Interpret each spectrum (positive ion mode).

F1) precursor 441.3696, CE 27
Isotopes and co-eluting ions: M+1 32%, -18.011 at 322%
95.085 / 100 C7H11+
109.101 / 99 C8H13+
135.116 / 93 C10H15+
121.100 / 87 C9H13+
107.085 / 79 C8H11+
149.131 / 77 C11H17+
81.069 / 70 C6H9+
123.116 / 67 C9H15+
147.116 / 59 C11H15+
175.147 / 54 C13H19+
Call: Composition C30H49O2+; not identified further. Likely class: Prenol lipids. Observed at 6.3 min.
Ranked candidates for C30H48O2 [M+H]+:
  allobetulone, CC1(C)CCC23CCC4(C)C(CCC5C6(C)CCC(=O)C(C)(C)C6CCC54C)C2C1OC3 (0.08)
  Betulinaldehyde, C=C(C)C1CCC2(C=O)CCC3(C)C(CCC4C5(C)CCC(O)C(C)(C)C5CCC43C)C12 (0.04)
  CC1(C)CCC23CCC4(C)C(CCC5C6(C)C(=O)CCC(C)(C)C6CCC54C)C2C1OC3 (0.04)
  C=C(C=O)C1CCC2(C)CCC3(C)C(CCC4C5(C)CCC(O)C(C)(C)C5CCC43C)C12 (0.03)
  not listed (0.81)

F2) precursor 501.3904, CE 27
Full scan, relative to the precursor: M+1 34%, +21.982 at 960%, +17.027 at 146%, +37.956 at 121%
109.101 / 100 C8H13+
95.085 / 99 C7H11+
107.085 / 92 C8H11+
121.100 / 78 C9H13+
135.116 / 76 C10H15+
149.131 / 67 C11H17+
81.069 / 66 C6H9+
123.116 / 64 C9H15+
159.116 / 58 C12H15+
147.116 / 57 C11H15+
Call: Composition C32H53O4+; not identified further. Likely class: Prenol lipids. Observed at 6.3 min.

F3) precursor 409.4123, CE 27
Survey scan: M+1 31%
349.355 / 100 C23H45N2+ (C3H8O lost)
84.080 / 57 C5H10N+
409.412 / 52 C26H53N2O+ precursor
100.075 / 8 C5H10NO+
378.371 / 6 C25H48NO+ (CH5N lost)
308.330 / 6 C21H42N+
380.386 / 5 C25H50NO+ (CH3N lost)
367.365 / 4
156.137 / 3
338.339 / 2
Call: Composition C26H53N2O+; not identified further. Observed at 6.3 min.

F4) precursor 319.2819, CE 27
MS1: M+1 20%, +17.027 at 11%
103.075 / 100 C5H11O2+
85.101 / 65 C6H13+
83.085 / 26 C6H11+
112.928 / 8
95.085 / 7 C7H11+
Call: Likely formula C18H38O4 ([M+H]+, ion C18H39O4+). Likely class: Organooxygen compounds. Observed at 6.3 min.
Ranked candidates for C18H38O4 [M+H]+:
  1-[2-[2-(2-methoxyethoxy)ethoxy]ethoxy]undecane, CCCCCCCCCCCOCCOCCOCCOC (0.11)
  not listed (0.89)

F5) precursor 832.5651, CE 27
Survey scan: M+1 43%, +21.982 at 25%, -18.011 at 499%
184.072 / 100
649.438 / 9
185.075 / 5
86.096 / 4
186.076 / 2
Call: No confident match or formula. Observed at 6.3 min.

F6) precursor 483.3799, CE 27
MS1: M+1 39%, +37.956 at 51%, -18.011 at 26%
107.085 / 100 C8H11+
95.085 / 98 C7H11+
135.116 / 89 C10H15+
109.101 / 84 C8H13+
121.100 / 78 C9H13+
119.085 / 74 C9H11+
133.100 / 73 C10H13+
159.116 / 70 C12H15+
149.131 / 70 C11H17+
81.069 / 69 C6H9+
Call: Likely formula C32H50O3 ([M+H]+, ion C32H51O3+). Likely class: Prenol lipids. Observed at 6.3 min.

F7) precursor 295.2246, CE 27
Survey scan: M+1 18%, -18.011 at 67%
95.085 / 100 C7H11+
81.069 / 92 C6H9+
90.976 / 85
109.101 / 64 C8H13+
161.131 / 57 C12H17+
97.100 / 56 C7H13+
245.224 / 55
83.085 / 55 C6H11+
93.069 / 54 C7H9+
107.085 / 53 C8H11+
Call: Composition C18H31O3+; not identified further. Observed at 6.3 min.

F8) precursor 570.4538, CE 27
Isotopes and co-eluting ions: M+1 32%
133.085 / 100 C6H13O3+
89.059 / 79 C4H9O2+
177.111 / 32 C8H17O4+
371.225 / 24 C16H35O9+
148.847 / 11
148.836 / 7
148.857 / 6
238.171 / 5
283.173 / 5 C12H27O7+
471.826 / 4
Call: Likely formula C29H60O9 ([M+NH4]+, ion C29H64NO9+). Likely class: Organooxygen compounds. Observed at 6.3 min.
Ranked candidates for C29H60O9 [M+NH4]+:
  CCCCCCCCCCCC(C)OCCOCCOCCOCCOCCOCCOCCOCCO (0.26)
  CCCCCCCCCCCCCOCCOCCOCCOCCOCCOCCOCCOCCO (0.14)
  CCCCCCCCCCC(CC)OCCOCCOCCOCCOCCOCCOCCOCCO (in silico) (0.04)
  CCCCCCC(CCCCCC)OCCOCCOCCOCCOCCOCCOCCOCCO (in silico) (0.03)
  not listed (0.53)

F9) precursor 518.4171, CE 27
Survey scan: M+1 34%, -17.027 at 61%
95.085 / 100 C7H11+
107.085 / 94 C8H11+
109.101 / 83 C8H13+
121.100 / 76 C9H13+
135.116 / 73 C10H15+
147.116 / 65 C11H15+
81.069 / 64 C6H9+
149.132 / 60 C11H17+
123.116 / 58 C9H15+
161.131 / 56 C12H17+
Call: Likely formula C32H52O4 ([M+NH4]+, ion C32H56NO4+). Likely class: Prenol lipids. Observed at 6.3 min.

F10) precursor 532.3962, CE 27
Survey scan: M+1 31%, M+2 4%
147.116 / 100 C11H15+
95.085 / 94 C7H11+
121.100 / 91 C9H13+
81.069 / 84 C6H9+
161.131 / 70 C12H17+
107.085 / 70 C8H11+
135.116 / 63 C10H15+
109.101 / 61 C8H13+
119.085 / 60 C9H11+
159.116 / 58 C12H15+
Call: Likely formula C32H50O5 ([M+NH4]+, ion C32H54NO5+). Observed at 6.3 min.

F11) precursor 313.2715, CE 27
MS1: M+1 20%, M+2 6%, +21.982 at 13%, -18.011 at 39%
95.085 / 100 C7H11+
81.069 / 67 C6H9+
109.101 / 51 C8H13+
97.101 / 51 C7H13+
313.271 / 37 C19H37O3+ precursor
83.085 / 37 C6H11+
133.100 / 37 C10H13+
123.116 / 36 C9H15+
135.116 / 29 C10H15+
245.224 / 27 C18H29+ (CH8O3 lost)
Call: Composition C19H37O3+; not identified further. Likely class: Fatty Acyls. Observed at 6.3 min.
Ranked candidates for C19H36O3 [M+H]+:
  CCCCCCCCC1OC1CCCCCCCC(=O)OC (0.14)
  not listed (0.86)

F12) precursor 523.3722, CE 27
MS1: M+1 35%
463.351 / 100 C30H48NaO2+ (C2H4O2 lost)
523.373 / 24 C32H52NaO4+ precursor
184.072 / 3
Call: Likely formula C32H52O4 ([M+Na]+, ion C32H52NaO4+). Observed at 6.3 min.

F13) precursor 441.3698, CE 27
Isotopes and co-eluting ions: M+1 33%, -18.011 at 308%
95.085 / 100 C7H11+
109.101 / 93 C8H13+
107.085 / 79 C8H11+
121.100 / 78 C9H13+
135.116 / 75 C10H15+
149.131 / 70 C11H17+
81.069 / 70 C6H9+
123.116 / 68 C9H15+
147.116 / 56 C11H15+
161.131 / 52 C12H17+
Call: Composition C30H49O2+; not identified further. Likely class: Prenol lipids. Observed at 6.4 min.
Ranked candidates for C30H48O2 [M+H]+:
  allobetulone, CC1(C)CCC23CCC4(C)C(CCC5C6(C)CCC(=O)C(C)(C)C6CCC54C)C2C1OC3 (0.08)
  Betulinaldehyde, C=C(C)C1CCC2(C=O)CCC3(C)C(CCC4C5(C)CCC(O)C(C)(C)C5CCC43C)C12 (0.04)
  CC1(C)CCC23CCC4(C)C(CCC5C6(C)C(=O)CCC(C)(C)C6CCC54C)C2C1OC3 (0.04)
  C=C(C=O)C1CCC2(C)CCC3(C)C(CCC4C5(C)CCC(O)C(C)(C)C5CCC43C)C12 (0.03)
  not listed (0.81)

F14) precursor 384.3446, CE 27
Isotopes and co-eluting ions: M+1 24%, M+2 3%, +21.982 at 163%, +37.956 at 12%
338.339 / 100 C22H44NO+ (CH2O2 lost)
303.302 / 50 C22H39+ (CH7NO3 lost)
321.313 / 48 C22H41O+ (CH5NO2 lost)
97.101 / 28 C7H13+
83.085 / 23 C6H11+
95.085 / 21 C7H11+
109.101 / 20 C8H13+
111.116 / 20 C8H15+
149.131 / 20 C11H17+
121.100 / 19 C9H13+
Call: Likely formula C23H45NO3 ([M+H]+, ion C23H46NO3+). Observed at 6.4 min.
Ranked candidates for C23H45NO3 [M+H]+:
  23-amino-23-oxotricosanoic acid, NC(=O)CCCCCCCCCCCCCCCCCCCCCC(=O)O (0.13)
  not listed (0.87)

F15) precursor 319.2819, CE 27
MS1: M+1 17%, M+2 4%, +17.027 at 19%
103.075 / 100 C5H11O2+
85.101 / 60 C6H13+
83.085 / 28 C6H11+
97.101 / 17 C7H13+
Call: Likely formula C18H38O4 ([M+H]+, ion C18H39O4+). Likely class: Organooxygen compounds. Observed at 6.4 min.
Ranked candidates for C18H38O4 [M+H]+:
  1-[2-[2-(2-methoxyethoxy)ethoxy]ethoxy]undecane, CCCCCCCCCCCOCCOCCOCCOC (0.11)
  not listed (0.89)

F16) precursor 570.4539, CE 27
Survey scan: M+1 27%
133.085 / 100 C6H13O3+
89.059 / 92 C4H9O2+
177.111 / 35 C8H17O4+
371.225 / 33 C16H35O9+
148.848 / 10
148.835 / 8
87.043 / 8 C4H7O2+
327.201 / 6 C14H31O8+
148.817 / 6
148.826 / 6
Call: Likely formula C29H60O9 ([M+NH4]+, ion C29H64NO9+). Likely class: Organooxygen compounds. Observed at 6.4 min.
Ranked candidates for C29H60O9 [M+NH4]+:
  CCCCCCCCCCCC(C)OCCOCCOCCOCCOCCOCCOCCOCCO (0.26)
  CCCCCCCCCCCCCOCCOCCOCCOCCOCCOCCOCCOCCO (0.14)
  CCCCCCCCCCC(CC)OCCOCCOCCOCCOCCOCCOCCOCCO (in silico) (0.04)
  CCCCCCC(CCCCCC)OCCOCCOCCOCCOCCOCCOCCOCCO (in silico) (0.03)
  not listed (0.53)

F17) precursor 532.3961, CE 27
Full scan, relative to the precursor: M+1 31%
95.085 / 100 C7H11+
121.100 / 100 C9H13+
147.116 / 97 C11H15+
81.070 / 76 C6H9+
161.132 / 71 C12H17+
119.085 / 68 C9H11+
107.085 / 64 C8H11+
109.101 / 57 C8H13+
159.116 / 56 C12H15+
173.131 / 54 C13H17+
Call: Likely formula C32H50O5 ([M+NH4]+, ion C32H54NO5+). Observed at 6.4 min.

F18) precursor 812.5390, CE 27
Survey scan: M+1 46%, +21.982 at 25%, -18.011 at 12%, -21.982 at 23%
184.072 / 100 C5H15NO4P+
812.539 / 4 C44H79NO10P+ precursor
86.096 / 4
124.999 / 2
629.470 / 2
Call: Composition C44H79NO10P+; not identified further. Likely class: Glycerophospholipids. Observed at 6.5 min.

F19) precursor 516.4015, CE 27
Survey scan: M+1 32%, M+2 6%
147.116 / 100 C11H15+
159.116 / 95 C12H15+
95.085 / 94 C7H11+
121.100 / 93 C9H13+
81.069 / 85 C6H9+
149.132 / 84 C11H17+
119.085 / 78 C9H11+
107.085 / 77 C8H11+
109.101 / 74 C8H13+
173.131 / 71 C13H17+
Call: Likely formula C32H50O4 ([M+NH4]+, ion C32H54NO4+). Observed at 6.5 min.

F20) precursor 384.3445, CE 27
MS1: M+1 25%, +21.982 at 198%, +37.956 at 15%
338.339 / 100 C22H44NO+ (CH2O2 lost)
321.313 / 51 C22H41O+ (CH5NO2 lost)
303.302 / 41 C22H39+ (CH7NO3 lost)
97.101 / 29 C7H13+
83.085 / 28 C6H11+
95.085 / 21 C7H11+
111.116 / 20 C8H15+
135.116 / 20 C10H15+
149.132 / 17 C11H17+
109.101 / 17 C8H13+
Call: Likely formula C23H45NO3 ([M+H]+, ion C23H46NO3+). Observed at 6.5 min.
Ranked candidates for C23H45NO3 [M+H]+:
  23-amino-23-oxotricosanoic acid, NC(=O)CCCCCCCCCCCCCCCCCCCCCC(=O)O (0.14)
  not listed (0.86)

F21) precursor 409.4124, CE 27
349.355 / 100 C23H45N2+ (C3H8O lost)
84.080 / 50 C5H10N+
409.412 / 49 C26H53N2O+ precursor
378.371 / 7 C25H48NO+ (CH5N lost)
100.075 / 7 C5H10NO+
81.018 / 6
380.386 / 5 C25H50NO+ (CH3N lost)
308.329 / 5 C21H42N+
177.162 / 4 C13H21+
367.367 / 4 C23H47N2O+ (C3H6 lost)
Call: Composition C26H53N2O+; not identified further. Observed at 6.5 min.

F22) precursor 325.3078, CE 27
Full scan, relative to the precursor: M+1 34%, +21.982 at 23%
325.308 / 100 C21H41O2+ precursor
95.085 / 78 C7H11+
293.209 / 71
109.101 / 47 C8H13+
81.069 / 43 C6H9+
123.116 / 29 C9H15+
97.101 / 27 C7H13+
121.100 / 23 C9H13+
83.085 / 18 C6H11+
135.116 / 18 C10H15+
Call: Composition C21H41O2+; not identified further. Observed at 6.5 min.

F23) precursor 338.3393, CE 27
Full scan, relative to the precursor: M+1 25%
97.101 / 100 C7H13+
83.085 / 75 C6H11+
338.339 / 63 C22H44NO+ precursor
95.085 / 62 C7H11+
121.100 / 59 C9H13+
111.116 / 55 C8H15+
81.069 / 55 C6H9+
135.116 / 52 C10H15+
303.302 / 50 C22H39+ (H2O + NH3 lost)
149.131 / 48 C11H17+
Call: Composition C22H44NO+; not identified further. Likely class: Fatty Acyls. Observed at 6.5 min.

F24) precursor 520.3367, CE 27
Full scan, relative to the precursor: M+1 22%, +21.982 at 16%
184.072 / 100 C5H15NO4P+
104.106 / 6 C5H14NO+
309.277 / 6 C20H37O2+
86.096 / 3
502.325 / 2
520.337 / 2 C26H51NO7P+ precursor
Call: Fragments are those of a lysophosphatidylcholine. Mass fits LPC 18:2, C26H50NO7P, as [M+H]+. Observed at 6.5 min.

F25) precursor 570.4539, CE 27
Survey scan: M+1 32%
89.059 / 100 C4H9O2+
133.085 / 98 C6H13O3+
177.111 / 39 C8H17O4+
371.224 / 29 C16H35O9+
148.843 / 15
148.822 / 7
148.832 / 6
148.864 / 5
271.190 / 5 C15H27O4+
147.950 / 5
Call: Likely formula C29H60O9 ([M+NH4]+, ion C29H64NO9+). Likely class: Organooxygen compounds. Observed at 6.5 min.
Ranked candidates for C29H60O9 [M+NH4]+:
  CCCCCCCCCCCC(C)OCCOCCOCCOCCOCCOCCOCCOCCO (0.26)
  CCCCCCCCCCCCCOCCOCCOCCOCCOCCOCCOCCOCCO (0.14)
  CCCCCCCCCCC(CC)OCCOCCOCCOCCOCCOCCOCCOCCO (in silico) (0.04)
  CCCCCCC(CCCCCC)OCCOCCOCCOCCOCCOCCOCCOCCO (in silico) (0.03)
  not listed (0.53)

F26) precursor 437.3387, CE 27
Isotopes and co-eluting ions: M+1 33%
93.069 / 100 C7H9+
95.085 / 99 C7H11+
107.085 / 84 C8H11+
161.131 / 83 C12H17+
147.116 / 80 C11H15+
159.116 / 74 C12H15+
121.100 / 73 C9H13+
119.085 / 70 C9H11+
437.341 / 70 C30H45O2+ precursor
81.069 / 68 C6H9+
Call: Ion formula probably C30H45O2+. Observed at 6.6 min.

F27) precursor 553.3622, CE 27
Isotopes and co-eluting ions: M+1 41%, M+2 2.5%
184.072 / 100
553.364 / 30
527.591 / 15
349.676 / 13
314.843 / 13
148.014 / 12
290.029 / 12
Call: Not annotated. Observed at 6.6 min.

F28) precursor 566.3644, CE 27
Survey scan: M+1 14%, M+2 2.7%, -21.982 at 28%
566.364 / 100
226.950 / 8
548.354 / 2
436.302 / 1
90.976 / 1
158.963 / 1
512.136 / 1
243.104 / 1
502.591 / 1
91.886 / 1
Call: No annotation. Observed at 6.6 min.

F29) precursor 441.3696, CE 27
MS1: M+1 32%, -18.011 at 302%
95.085 / 100 C7H11+
135.116 / 94 C10H15+
109.101 / 89 C8H13+
149.131 / 83 C11H17+
121.101 / 75 C9H13+
81.069 / 72 C6H9+
107.085 / 72 C8H11+
123.116 / 71 C9H15+
161.131 / 59 C12H17+
147.116 / 59 C11H15+
Call: Composition C30H49O2+; not identified further. Likely class: Prenol lipids. Observed at 6.6 min.

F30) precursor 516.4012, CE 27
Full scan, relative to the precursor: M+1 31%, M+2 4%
147.116 / 100 C11H15+
121.100 / 98 C9H13+
159.116 / 98 C12H15+
95.085 / 90 C7H11+
81.069 / 84 C6H9+
149.131 / 83 C11H17+
107.085 / 83 C8H11+
109.101 / 78 C8H13+
145.100 / 72 C11H13+
173.131 / 71 C13H17+
Call: Likely formula C32H50O4 ([M+NH4]+, ion C32H54NO4+). Observed at 6.6 min.

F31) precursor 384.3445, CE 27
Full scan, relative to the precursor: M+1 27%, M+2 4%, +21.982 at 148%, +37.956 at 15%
338.339 / 100 C22H44NO+ (CH2O2 lost)
321.313 / 54 C22H41O+ (CH5NO2 lost)
303.302 / 44 C22H39+ (CH7NO3 lost)
97.101 / 35 C7H13+
83.085 / 25 C6H11+
95.085 / 23 C7H11+
149.132 / 23 C11H17+
109.101 / 22 C8H13+
135.116 / 20 C10H15+
121.100 / 18 C9H13+
Call: Likely formula C23H45NO3 ([M+H]+, ion C23H46NO3+). Observed at 6.6 min.
Ranked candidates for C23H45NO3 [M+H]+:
  23-amino-23-oxotricosanoic acid, NC(=O)CCCCCCCCCCCCCCCCCCCCCC(=O)O (0.13)
  not listed (0.87)

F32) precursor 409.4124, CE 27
349.355 / 100 C23H45N2+ (C3H8O lost)
84.080 / 59 C5H10N+
409.412 / 45 C26H53N2O+ precursor
100.075 / 8 C5H10NO+
90.976 / 5
378.370 / 5 C25H48NO+ (CH5N lost)
308.329 / 5 C21H42N+
367.366 / 4
156.137 / 4
262.183 / 3
Call: Composition C26H53N2O+; not identified further. Observed at 6.6 min.

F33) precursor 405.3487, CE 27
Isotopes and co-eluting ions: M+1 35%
405.349 / 100 C30H45+ precursor
95.085 / 28 C7H11+
109.100 / 22 C8H13+
119.085 / 21 C9H11+
107.085 / 20 C8H11+
81.069 / 20 C6H9+
121.100 / 19 C9H13+
149.131 / 19 C11H17+
159.116 / 18 C12H15+
199.146 / 16 C15H19+
Call: Composition C30H45+; not identified further. Observed at 6.6 min.

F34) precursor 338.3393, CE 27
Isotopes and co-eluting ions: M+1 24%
97.101 / 100 C7H13+
83.085 / 79 C6H11+
338.339 / 71 C22H44NO+ precursor
95.085 / 60 C7H11+
135.116 / 51 C10H15+
111.116 / 47 C8H15+
81.069 / 44 C6H9+
109.101 / 44 C8H13+
121.100 / 40 C9H13+
321.313 / 37 C22H41O+ (NH3 lost)
Call: Composition C22H44NO+; not identified further. Likely class: Fatty Acyls. Possibly formed in the source. Observed at 6.7 min.

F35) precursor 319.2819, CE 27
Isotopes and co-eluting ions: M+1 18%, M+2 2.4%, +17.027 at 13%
103.075 / 100 C5H11O2+
85.101 / 63 C6H13+
83.085 / 14 C6H11+
97.100 / 13 C7H13+
81.069 / 8 C6H9+
240.105 / 7
132.989 / 6
199.918 / 6
Call: Likely formula C18H38O4 ([M+H]+, ion C18H39O4+). Likely class: Organooxygen compounds. Observed at 6.7 min.
Ranked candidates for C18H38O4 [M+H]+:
  1-[2-[2-(2-methoxyethoxy)ethoxy]ethoxy]undecane, CCCCCCCCCCCOCCOCCOCCOC (0.11)
  not listed (0.89)

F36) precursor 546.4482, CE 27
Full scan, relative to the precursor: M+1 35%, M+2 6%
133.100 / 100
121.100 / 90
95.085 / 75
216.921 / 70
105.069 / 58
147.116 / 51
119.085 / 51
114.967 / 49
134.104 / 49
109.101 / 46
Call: No confident match or formula. Observed at 6.7 min.

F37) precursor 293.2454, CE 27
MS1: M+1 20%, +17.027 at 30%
95.085 / 100 C7H11+
81.069 / 93 C6H9+
109.101 / 75 C8H13+
123.116 / 41 C9H15+
149.022 / 28
101.059 / 24 C5H9O2+
121.100 / 20 C9H13+
93.069 / 20 C7H9+
135.116 / 16 C10H15+
107.085 / 15 C8H11+
Call: Likely formula C19H32O2 ([M+H]+, ion C19H33O2+). Likely class: Fatty Acyls. Observed at 6.7 min.

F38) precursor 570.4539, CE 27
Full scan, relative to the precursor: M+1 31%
133.085 / 100 C6H13O3+
89.059 / 89 C4H9O2+
177.111 / 37 C8H17O4+
371.225 / 29 C16H35O9+
327.200 / 8 C14H31O8+
164.919 / 7
283.173 / 7 C12H27O7+
493.022 / 6
305.884 / 6
339.398 / 6 C24H51+
Call: Likely formula C29H60O9 ([M+NH4]+, ion C29H64NO9+). Likely class: Organooxygen compounds. Observed at 6.7 min.
Ranked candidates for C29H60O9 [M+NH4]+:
  CCCCCCCCCCCC(C)OCCOCCOCCOCCOCCOCCOCCOCCO (0.26)
  CCCCCCCCCCCCCOCCOCCOCCOCCOCCOCCOCCOCCO (0.14)
  CCCCCCCCCCC(CC)OCCOCCOCCOCCOCCOCCOCCOCCO (in silico) (0.04)
  CCCCCCC(CCCCCC)OCCOCCOCCOCCOCCOCCOCCOCCO (in silico) (0.03)
  not listed (0.53)

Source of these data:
Sample origin: Helicoverpa armigera
Acquired on: Thermo Fusion Tribrid Orbitrap
This injection: treatment: artificial diet with rCanPI-7 protease inhibitor; method: positive mode; material: whole larvae; time: late response (48 h); medium: artificial diet; sample source: Late
Dataset: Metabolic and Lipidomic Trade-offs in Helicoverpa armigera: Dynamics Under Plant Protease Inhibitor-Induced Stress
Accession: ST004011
